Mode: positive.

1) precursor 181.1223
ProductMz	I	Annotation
83.050	648
93.070	578	C7H9+ loss of C4H8O2
111.045	779	C6H7O2+ loss of C5H10
121.102	913	C9H13+ loss of C2H4O2
125.060	636	C7H9O2+ loss of C4H8
135.117	1232	C10H15+ loss of CH2O2
139.076	644	C8H11O2+ loss of C3H6
163.112	1650	C11H15O+ loss of H2O
166.078	562
181.123	10000	C11H17O2+ precursor
Interpretation: [M+H]+ of C11H16O2. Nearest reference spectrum Dihydroactinidiolide, CC1(C)CCCC2(C)OC(=O)C=C12; the fit is partial, so an isomer is as likely. Belongs to Benzofurans. RT = 10.6 min

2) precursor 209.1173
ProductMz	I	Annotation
111.044	633	C6H7O2+ loss of C6H10O
149.096	1113	C10H13O+ loss of C2H4O2
163.112	652	C11H15O+ loss of CH2O2
166.078	619
167.086	490
179.086	486
181.101	1393
191.107	2149	C12H15O2+ loss of H2O
194.109	898
209.118	10000	C12H17O3+ precursor
Interpretation: The ion is C12H17O3+. RT = 10.6 min

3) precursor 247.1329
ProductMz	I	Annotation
135.044	1547	C8H7O2+
159.117	850	C12H15+ loss of C3H4O3
163.075	748	C10H11O2+ loss of C5H8O
173.096	791	C12H13O+ loss of C3H6O2
173.133	744	C13H17+ loss of C2H2O3
187.076	909	C12H11O2+ loss of C3H8O
187.112	1522	C13H15O+ loss of C2H4O2
201.128	731	C14H17O+ loss of CH2O2
229.122	729	C15H17O2+ loss of H2O
247.133	10000	C15H19O3+ precursor
Interpretation: The ion is C15H19O3+. RT = 10.7 min

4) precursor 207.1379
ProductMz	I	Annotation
97.065	614	C6H9O+
105.070	499	C8H9+
109.065	536	C7H9O+ loss of C6H10O
119.086	637	C9H11+ loss of C4H8O2
123.081	2854	C8H11O+ loss of C5H8O
147.081	529	C10H11O+ loss of C3H8O
147.117	931	C11H15+ loss of C2H4O2
161.133	1038	C12H17+ loss of CH2O2
189.128	982	C13H17O+ loss of H2O
207.138	10000	C13H19O2+ precursor
Interpretation: The ion is C13H19O2+. RT = 10.7 min

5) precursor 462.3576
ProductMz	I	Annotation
71.086	207
97.102	214
99.081	294
125.096	361
136.112	10000	C9H14N+
152.057	555
203.128	202
462.355	1725	C28H48NO4+ precursor
Interpretation: C28H48NO4+ fits the precursor and fragments; [M+H]+ of C28H47NO4. Structure not assigned. RT = 10.7 min

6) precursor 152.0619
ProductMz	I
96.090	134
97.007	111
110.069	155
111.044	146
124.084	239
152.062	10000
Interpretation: Not annotated. RT = 10.8 min

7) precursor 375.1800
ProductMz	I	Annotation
241.122	756	C16H17O2+
255.138	808	C17H19O2+
283.133	901	C18H19O3+ loss of C3H8O3
297.148	755	C19H21O3+ loss of C2H6O3
301.142	739
315.121	919
315.157	1313
343.116	693
343.153	1317	C20H23O5+ loss of CH4O
375.179	10000	C21H27O6+ precursor
Interpretation: The ion is C21H27O6+. RT = 10.8 min

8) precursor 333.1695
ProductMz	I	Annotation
213.127	1099	C15H17O+
227.107	864	C15H15O2+
241.123	969	C16H17O2+ loss of C3H8O3
245.117	884	C15H17O3+ loss of C4H8O2
255.138	871	C17H19O2+ loss of C2H6O3
259.133	862	C16H19O3+ loss of C3H6O2
273.112	1415	C16H17O4+ loss of C3H8O
273.149	1864	C17H21O3+ loss of C2H4O2
301.142	1238
333.169	10000	C19H25O5+ precursor
Interpretation: The ion is C19H25O5+. RT = 10.8 min

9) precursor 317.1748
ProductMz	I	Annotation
229.122	925	C15H17O2+ loss of C4H8O2
243.102	923	C15H15O3+ loss of C4H10O
243.138	1105	C16H19O2+ loss of C3H6O2
257.117	1622	C16H17O3+ loss of C3H8O
257.153	2008	C17H21O2+ loss of C2H4O2
285.111	892
285.148	1300	C18H21O3+ loss of CH4O
289.179	1046	C18H25O3+ loss of CO
302.042	939
317.175	10000	C19H25O4+ precursor
Interpretation: The ion is C19H25O4+. RT = 10.8 min

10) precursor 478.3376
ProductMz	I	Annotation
60.045	1781	C2H6NO+
102.055	779	C4H8NO2+
284.295	6680	C18H38NO+
302.306	4436	C18H40NO2+
326.305	1875	C20H40NO2+
344.316	1145	C20H42NO3+
367.308	1921
442.317	1069	C24H44NO6+ loss of 2 H2O
460.327	2065	C24H46NO7+ loss of H2O
478.338	10000	C24H48NO8+ precursor
Interpretation: The ion is C24H48NO8+. RT = 10.9 min

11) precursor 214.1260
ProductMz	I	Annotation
57.071	2158	C4H9+ from *CCCC
71.086	2300	C5H11+ from *CCCCC
85.102	233
102.001	10000	C3H4NOS+
144.089	201
158.050	232
158.105	475
186.100	345
214.125	9189	C11H20NOS+ precursor
Interpretation: Best structure, with high confidence: Octhilinone, CCCCCCCCn1sccc1=O (C11H19NOS, [M+H]+). RT = 10.9 min.
Candidates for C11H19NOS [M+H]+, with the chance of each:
- Octhilinone, CCCCCCCCn1sccc1=O 0.95
- not listed 0.05

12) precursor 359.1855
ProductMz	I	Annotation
225.128	969	C16H17O+
239.107	1198	C16H15O2+
253.122	850	C17H17O2+
271.133	879	C17H19O3+ loss of C4H8O2
285.149	1109	C18H21O3+ loss of C3H6O2
299.128	1901	C18H19O4+ loss of C3H8O
299.164	1963	C19H23O3+ loss of C2H4O2
327.122	1123
327.159	1212	C20H23O4+ loss of CH4O
359.186	10000	C21H27O5+ precursor
Interpretation: The ion is C21H27O5+. RT = 10.9 min

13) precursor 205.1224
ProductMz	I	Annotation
131.086	589	C10H11+ loss of C3H6O2
145.065	508	C10H9O+ loss of C3H8O
145.101	2004	C11H13+ loss of C2H4O2
159.117	775	C12H15+ loss of CH2O2
163.112	900	C11H15O+ loss of C2H2O
173.096	398	C12H13O+ loss of CH4O
177.091	441	C11H13O2+ loss of C2H4
177.128	805	C12H17O+ loss of CO
187.112	959	C13H15O+ loss of H2O
205.123	10000	C13H17O2+ precursor
Interpretation: The ion is C13H17O2+. RT = 11.0 min

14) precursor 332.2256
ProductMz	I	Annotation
69.071	207	C5H9+
82.066	555	C5H8N+
83.086	272	C6H11+
124.007	260	C2H6NO3S+
138.022	359	C3H8NO3S+
150.022	867	C4H8NO3S+
250.253	3804	C17H32N+ loss of H2O3S
270.279	513
303.334	186
332.226	10000	C17H34NO3S+ precursor
Interpretation: The ion is C17H34NO3S+. RT = 11.0 min

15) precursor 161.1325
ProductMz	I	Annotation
67.055	171	C5H7+ loss of C7H10
79.055	182	C6H7+ loss of C6H10
81.071	304	C6H9+ loss of C6H8
91.055	526	C7H7+ loss of C5H10
93.070	259	C7H9+ loss of C5H8
105.070	1348	C8H9+ loss of C4H8
119.086	2087	C9H11+ loss of C3H6
133.101	1938	C10H13+ loss of C2H4
143.086	180
161.133	10000	C12H17+ precursor
Interpretation: The ion is C12H17+. RT = 11.1 min

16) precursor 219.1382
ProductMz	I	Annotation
131.086	1194	C10H11+ loss of C4H8O2
145.101	1650	C11H13+ loss of C3H6O2
159.081	977	C11H11O+ loss of C3H8O
159.117	1649	C12H15+ loss of C2H4O2
173.133	5142	C13H17+ loss of CH2O2
177.091	471	C11H13O2+ loss of C3H6
191.107	474	C12H15O2+ loss of C2H4
191.143	706	C13H19O+ loss of CO
201.128	566	C14H17O+ loss of H2O
219.138	10000	C14H19O2+ precursor
Interpretation: The ion is C14H19O2+. RT = 11.1 min

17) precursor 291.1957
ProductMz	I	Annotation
119.086	434	C9H11+
145.101	526	C11H13+
147.081	542	C10H11O+
149.096	562	C10H13O+
157.101	444	C12H13+
217.122	428	C14H17O2+ loss of C4H10O
231.102	582
231.138	691	C15H19O2+ loss of C3H8O
273.185	1661	C18H25O2+ loss of H2O
291.195	10000	C18H27O3+ precursor
Interpretation: The ion is C18H27O3+. RT = 11.1 min

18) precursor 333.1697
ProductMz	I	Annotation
199.112	816	C14H15O+
213.091	681	C14H13O2+
213.128	819	C15H17O+
241.122	804	C16H17O2+ loss of C3H8O3
255.138	938	C17H19O2+ loss of C2H6O3
259.133	921	C16H19O3+ loss of C3H6O2
273.112	963	C16H17O4+ loss of C3H8O
273.148	1923	C17H21O3+ loss of C2H4O2
301.142	1403
333.169	10000	C19H25O5+ precursor
Interpretation: The ion is C19H25O5+. RT = 11.2 min

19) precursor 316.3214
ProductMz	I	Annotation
57.071	442	C4H9+
70.066	95
71.086	440	C5H11+
85.102	345	C6H13+
88.076	482
106.087	1624
242.126	162
256.143	230
274.180	185
316.321	10000	C19H42NO2+ precursor
Interpretation: The ion is C19H42NO2+. RT = 11.2 min

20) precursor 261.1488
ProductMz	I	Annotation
135.044	1426	C8H7O2+
163.075	518	C10H11O2+ loss of C6H10O
173.133	528	C13H17+ loss of C3H4O3
187.112	641	C13H15O+ loss of C3H6O2
201.091	811	C13H13O2+ loss of C3H8O
201.128	838	C14H17O+ loss of C2H4O2
215.143	491	C15H19O+ loss of CH2O2
219.138	1519	C14H19O2+ loss of C2H2O
233.154	886	C15H21O2+ loss of CO
261.148	10000	C16H21O3+ precursor
Interpretation: The ion is C16H21O3+. RT = 11.2 min

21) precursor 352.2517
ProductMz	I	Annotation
69.071	394
81.071	426	C6H9+
83.086	405	C6H11+
95.086	655	C7H11+
109.101	689	C8H13+
124.007	4221	C2H6NO3S+
252.269	1127	C17H34N+ loss of H4O4S
320.150	396
334.241	10000	C17H36NO3S+ loss of H2O
352.252	3486	C17H38NO4S+ precursor
Interpretation: Likely formula C17H37NO4S ([M+H]+, ion C17H38NO4S+). Class: Organic sulfonic acids and derivatives. RT = 11.2 min.
Candidates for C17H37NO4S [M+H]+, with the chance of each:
- Capnine, CC(C)CCCCCCCCCCCC(O)C(N)CS(=O)(=O)O 0.30
- CCCCCCCCCCCCCCC(O)C(N)CS(=O)(=O)O (in silico) 0.08
- not listed 0.62

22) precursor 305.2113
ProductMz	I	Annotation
157.101	994	C12H13+
171.117	1086	C13H15+
231.102	958
231.138	987	C15H19O2+ loss of C4H10O
245.117	2246
245.154	1445	C16H21O2+ loss of C3H8O
273.148	965
273.185	2661	C18H25O2+ loss of CH4O
287.164	1039
305.211	10000	C19H29O3+ precursor
Interpretation: The ion is C19H29O3+. RT = 11.2 min

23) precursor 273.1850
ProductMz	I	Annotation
131.086	804	C10H11+
145.101	969	C11H13+
157.101	731	C12H13+
161.096	739	C11H13O+
171.117	870	C13H15+
199.112	811	C14H15O+ loss of C4H10O
213.091	840
213.128	1133	C15H17O+ loss of C3H8O
255.174	644	C18H23O+ loss of H2O
273.185	10000	C18H25O2+ precursor
Interpretation: The ion is C18H25O2+. May be an in-source fragment of scan 22. RT = 11.2 min

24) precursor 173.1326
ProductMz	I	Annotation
91.055	182	C7H7+ loss of C6H10
105.070	211	C8H9+ loss of C5H8
117.070	395	C9H9+ loss of C4H8
119.086	144	C9H11+ loss of C4H6
131.086	2025	C10H11+ loss of C3H6
145.065	182
145.101	1204	C11H13+ loss of C2H4
158.073	160
158.109	233	C12H14+•
173.133	10000	C13H17+ precursor
Interpretation: The ion is C13H17+. RT = 11.2 min

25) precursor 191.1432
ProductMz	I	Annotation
107.086	470	C8H11+ loss of C5H8O
121.102	426	C9H13+ loss of C4H6O
131.086	1078	C10H11+ loss of C3H8O
135.081	356	C9H11O+ loss of C4H8
145.101	560	C11H13+ loss of C2H6O
147.117	364	C11H15+ loss of C2H4O
149.096	421	C10H13O+ loss of C3H6
163.112	404	C11H15O+ loss of C2H4
173.133	1671	C13H17+ loss of H2O
191.143	10000	C13H19O+ precursor
Interpretation: The ion is C13H19O+. RT = 11.2 min

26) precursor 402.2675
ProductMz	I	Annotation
81.071	363	C6H9+
102.055	448	C4H8NO2+
134.027	1370	C4H8NO2S+
217.195	529	C16H25+
235.206	341	C16H27O+
252.232	549	C16H30NO+
267.178	498	C16H27OS+
284.259	1216	C17H34NO2+
342.246	598	C19H36NO2S+ loss of C2H4O2
402.268	10000	C21H40NO4S+ precursor
Interpretation: Tentative composition C21H40NO4S+. RT = 11.2 min

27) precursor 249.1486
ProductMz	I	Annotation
161.096	825	C11H13O+ loss of C4H8O2
175.112	1198	C12H15O+ loss of C3H6O2
189.091	1658	C12H13O2+ loss of C3H8O
189.128	1755	C13H17O+ loss of C2H4O2
207.117	986
221.096	821
221.133	1169
231.138	1250	C15H19O2+ loss of H2O
234.104	1014
249.149	10000	C15H21O3+ precursor
Interpretation: The ion is C15H21O3+. RT = 11.3 min

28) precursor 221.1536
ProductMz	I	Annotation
119.086	1196	C9H11+
123.081	1053	C8H11O+ loss of C6H10O
133.101	1202	C10H13+ loss of C4H8O2
161.096	1624	C11H13O+ loss of C3H8O
161.133	1016	C12H17+ loss of C2H4O2
175.148	1707	C13H19+ loss of CH2O2
193.102	860
203.143	1010	C14H19O+ loss of H2O
206.109	1110
221.154	10000	C14H21O2+ precursor
Interpretation: The ion is C14H21O2+. RT = 11.3 min

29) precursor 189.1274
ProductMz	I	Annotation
133.101	375	C10H13+ loss of C3H4O
145.101	398	C11H13+ loss of C2H4O
147.081	303	C10H11O+ loss of C3H6
147.117	380	C11H15+ loss of C2H2O
156.094	756	C12H12+•
159.117	562	C12H15+ loss of CH2O
161.096	321	C11H13O+ loss of C2H4
171.117	3350	C13H15+ loss of H2O
174.104	267
189.128	10000	C13H17O+ precursor
Interpretation: The ion is C13H17O+. RT = 11.3 min

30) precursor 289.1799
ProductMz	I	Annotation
119.086	608	C9H11+
133.101	550	C10H13+
187.112	545	C13H15O+
201.128	544	C14H17O+ loss of C4H8O2
215.107	583	C14H15O2+ loss of C4H10O
229.122	1100	C15H17O2+ loss of C3H8O
229.159	597	C16H21O+ loss of C2H4O2
257.118	571
271.169	1030	C18H23O2+ loss of H2O
289.179	10000	C18H25O3+ precursor
Interpretation: The ion is C18H25O3+. RT = 11.4 min

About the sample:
Listed for the study as a whole: Synechococcus, environmental samples
MS platform: Orbitrap QExactive HF
Study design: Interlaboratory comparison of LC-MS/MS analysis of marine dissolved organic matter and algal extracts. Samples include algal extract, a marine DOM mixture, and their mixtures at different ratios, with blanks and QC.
Preparation in this study: Solid-phase extracted DOM and algal extracts, reversed-phase LC, Orbitrap Q Exactive HF, positive mode MS2.
Material: mixture of algal extract and marine DOM
Project: DOM Interlab-LCMS 2021 - lab15
